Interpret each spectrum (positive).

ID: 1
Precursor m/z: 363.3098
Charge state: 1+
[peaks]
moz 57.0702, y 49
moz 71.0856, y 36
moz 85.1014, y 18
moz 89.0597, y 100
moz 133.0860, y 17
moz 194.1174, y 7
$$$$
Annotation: Level 3: C20H42O5 | [M+H]+ | 3,6,9,12-Tetraoxatetracosan-1-ol or isomer | C(CCC)CCCCCCCCOCCOCCOCCOCCO Branching and double-bond position are not determined by this spectrum.
Fragment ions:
  m/z 85.1014 C6H13+
  m/z 71.0856 C5H11+
  m/z 57.0702 C4H9+

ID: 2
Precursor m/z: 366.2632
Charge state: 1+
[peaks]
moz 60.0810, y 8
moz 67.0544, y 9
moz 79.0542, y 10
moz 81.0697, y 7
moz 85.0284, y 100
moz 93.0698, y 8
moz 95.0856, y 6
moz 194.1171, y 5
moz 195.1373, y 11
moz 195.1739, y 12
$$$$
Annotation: Ion formula C21H36NO4+; adduct and structure open. Likely class: Fatty Acyls. Confidence 0.97.
Fragment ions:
  m/z 195.1739 C13H23O+
  m/z 195.1373 C12H19O2+
  m/z 194.1171 C11H16NO2+
  m/z 95.0856 C7H11+
  m/z 93.0698 C7H9+
  m/z 85.0284 C4H5O2+
  m/z 81.0697 C6H9+
  m/z 79.0542 C6H7+
  m/z 67.0544 C5H7+
  m/z 60.0810 C3H10N+

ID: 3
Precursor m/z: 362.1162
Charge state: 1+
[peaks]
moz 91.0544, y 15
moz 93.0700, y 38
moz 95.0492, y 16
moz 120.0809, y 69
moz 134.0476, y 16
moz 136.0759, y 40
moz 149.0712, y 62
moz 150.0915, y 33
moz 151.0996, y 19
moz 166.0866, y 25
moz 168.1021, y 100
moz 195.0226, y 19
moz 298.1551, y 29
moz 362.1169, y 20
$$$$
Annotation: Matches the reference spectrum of Omeprazole sulfone. Formula C17H19N3O4S, ion [M+H]+, structure COc1ccc2[nH]c(S(=O)(=O)Cc3ncc(C)c(OC)c3C)nc2c1. Compound class: Organoheterocyclic compounds > Benzimidazoles.
Fragment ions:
  m/z 362.1169 C17H20N3O4S+ precursor
  m/z 298.1551 C17H20N3O2+ (O2S lost)
  m/z 168.1021 C9H14NO2+
  m/z 166.0866 C9H12NO2+
  m/z 151.0996 C9H13NO+•
  m/z 150.0915 C9H12NO+
  m/z 149.0712 C8H9N2O+
  m/z 136.0759 C8H10NO+
  m/z 134.0476 C7H6N2O+•
  m/z 120.0809 C8H10N+
  m/z 95.0492 C6H7O+
  m/z 93.0700 C7H9+
  m/z 91.0544 C7H7+

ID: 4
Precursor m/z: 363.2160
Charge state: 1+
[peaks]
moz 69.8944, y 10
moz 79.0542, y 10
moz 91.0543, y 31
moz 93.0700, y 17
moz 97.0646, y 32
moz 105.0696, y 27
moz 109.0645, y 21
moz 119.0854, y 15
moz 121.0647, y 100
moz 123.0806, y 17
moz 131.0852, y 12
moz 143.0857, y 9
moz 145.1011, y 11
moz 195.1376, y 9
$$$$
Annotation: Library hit: Hydrocortisone; C21H30O5; [M+H]+; C12CCC3=CC(=O)CCC3(C)C1C(O)CC1(C)C2CCC1(O)C(=O)CO. A positional isomer or stereoisomer could give the same spectrum. Class: Lipids and lipid-like molecules / Steroids and steroid derivatives.
Fragment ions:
  m/z 145.1011 C11H13+
  m/z 143.0857 C11H11+
  m/z 131.0852 C10H11+
  m/z 123.0806 C8H11O+
  m/z 121.0647 C8H9O+
  m/z 119.0854 C9H11+
  m/z 109.0645 C7H9O+
  m/z 105.0696 C8H9+
  m/z 97.0646 C6H9O+
  m/z 93.0700 C7H9+
  m/z 91.0543 C7H7+
  m/z 79.0542 C6H7+

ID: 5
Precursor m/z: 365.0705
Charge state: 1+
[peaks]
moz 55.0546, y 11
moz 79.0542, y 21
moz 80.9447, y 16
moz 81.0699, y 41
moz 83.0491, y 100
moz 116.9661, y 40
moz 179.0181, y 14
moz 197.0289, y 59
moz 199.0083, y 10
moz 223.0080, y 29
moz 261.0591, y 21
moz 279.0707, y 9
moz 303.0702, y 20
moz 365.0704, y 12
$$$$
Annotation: C13H17O12+ fits the precursor and fragments; [M+H]+ of C13H16O12. Structure not assigned.
Fragment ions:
  m/z 365.0704 C13H17O12+ precursor
  m/z 303.0702 C12H15O9+ (CH2O3 lost)
  m/z 279.0707 C10H15O9+ (C3H2O3 lost)
  m/z 261.0591 C10H13O8+
  m/z 223.0080 C6H7O9+
  m/z 199.0083 C4H7O9+
  m/z 197.0289 C5H9O8+
  m/z 179.0181 C5H7O7+
  m/z 83.0491 C5H7O+
  m/z 81.0699 C6H9+
  m/z 79.0542 C6H7+
  m/z 55.0546 C4H7+
